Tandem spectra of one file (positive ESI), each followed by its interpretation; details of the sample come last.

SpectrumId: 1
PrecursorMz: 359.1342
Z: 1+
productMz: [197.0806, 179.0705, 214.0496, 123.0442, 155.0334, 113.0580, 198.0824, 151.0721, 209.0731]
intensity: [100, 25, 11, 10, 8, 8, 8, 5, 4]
Ion C16H23O9+, likely [M+H]+ of C16H22O9; structure open. Likely class: Organooxygen compounds. (p = 0.98). Elutes at 4.3 min.
Fragment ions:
- 197.0806 C10H13O4+ loss of C6H10O5
- 179.0705 C10H11O3+ loss of C6H12O6
- 155.0334 C7H7O4+
- 123.0442 C7H7O2+

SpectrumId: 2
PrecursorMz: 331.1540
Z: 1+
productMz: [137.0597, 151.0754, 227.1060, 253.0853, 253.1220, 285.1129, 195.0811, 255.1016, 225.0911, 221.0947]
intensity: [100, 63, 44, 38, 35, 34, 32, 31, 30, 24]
Ion formula C19H23O5+; adduct and structure open. (p = 1.00). Elutes at 4.4 min.
Fragment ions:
- 285.1129 C17H17O4+ loss of C2H6O
- 255.1016 C16H15O3+ loss of C3H8O2
- 253.1220 C17H17O2+ loss of C2H6O3
- 253.0853 C16H13O3+ loss of C3H10O2
- 227.1060 C15H15O2+ loss of C4H8O3
- 225.0911 C15H13O2+ loss of C4H10O3
- 195.0811 C14H11O+ loss of C5H12O4
- 151.0754 C9H11O2+ loss of C10H12O3
- 137.0597 C8H9O2+ loss of C11H14O3

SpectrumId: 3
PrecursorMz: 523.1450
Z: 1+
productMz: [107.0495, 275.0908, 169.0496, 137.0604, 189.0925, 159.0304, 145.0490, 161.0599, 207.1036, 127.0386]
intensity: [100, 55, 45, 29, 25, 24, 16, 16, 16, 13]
Ion formula C24H27O13+; adduct and structure open. (p = 0.99). Elutes at 4.4 min.
Fragment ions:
- 275.0908 C15H15O5+
- 169.0496 C8H9O4+
- 161.0599 C10H9O2+
- 145.0490 C6H9O4+
- 137.0604 C8H9O2+
- 127.0386 C6H7O3+
- 107.0495 C7H7O+

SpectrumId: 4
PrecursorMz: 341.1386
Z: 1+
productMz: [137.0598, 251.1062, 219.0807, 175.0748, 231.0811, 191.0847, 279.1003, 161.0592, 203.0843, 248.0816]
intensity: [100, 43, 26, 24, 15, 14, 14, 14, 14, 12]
Ion formula C20H21O5+; adduct and structure open. (p = 1.00). Elutes at 4.4 min.
Fragment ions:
- 279.1003 C18H15O3+ loss of C2H6O2
- 251.1062 C17H15O2+ loss of C3H6O3
- 231.0811 C17H11O+ loss of C3H10O4
- 219.0807 C16H11O+ loss of C4H10O4
- 191.0847 C15H11+ loss of C5H10O5
- 175.0748 C11H11O2+ loss of C9H10O3
- 161.0592 C10H9O2+ loss of C10H12O3
- 137.0598 C8H9O2+

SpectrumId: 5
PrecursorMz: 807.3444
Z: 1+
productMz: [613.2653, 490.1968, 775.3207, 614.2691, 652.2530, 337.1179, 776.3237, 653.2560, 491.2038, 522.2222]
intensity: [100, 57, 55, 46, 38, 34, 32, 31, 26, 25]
Ion C41H51N4O13+, likely [M+H]+ of C41H50N4O13; structure open. Likely class: Tetrapyrroles and derivatives. (p = 0.93). Elutes at 4.8 min.
Fragment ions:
- 776.3237 C40H48N4O12+•
- 775.3207 C40H47N4O12+ loss of CH4O
- 653.2560 C35H41O12+ loss of C6H10N4O
- 652.2530 C38H38NO9+ loss of C3H13N3O4
- 522.2222 C28H32N3O7+
- 490.1968 C27H28N3O6+
- 337.1179 C19H17N2O4+
Ranked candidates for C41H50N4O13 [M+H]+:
- C=CC1=C(C)C(Cc2[nH]c(C3c4[nH]c(Cc5[nH]c(C=O)c(C)c5CCOC5OC(CO)C(O)C(O)C5O)c(C)c4C(=O)C3C(=O)OC)c(CCC(=O)O)c2C)NC1=O, p=0.50
- other, p=0.50

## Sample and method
Source given for the study: food metagenome
Mass spectrometer: maXis
Study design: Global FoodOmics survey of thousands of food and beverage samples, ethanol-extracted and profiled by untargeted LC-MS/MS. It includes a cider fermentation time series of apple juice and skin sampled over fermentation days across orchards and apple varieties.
Sample metadata: material: food; method: C18 reverse phase, positive ESI, maXis Impact HD
Dataset: GFOP - Food - Plate1-26;28
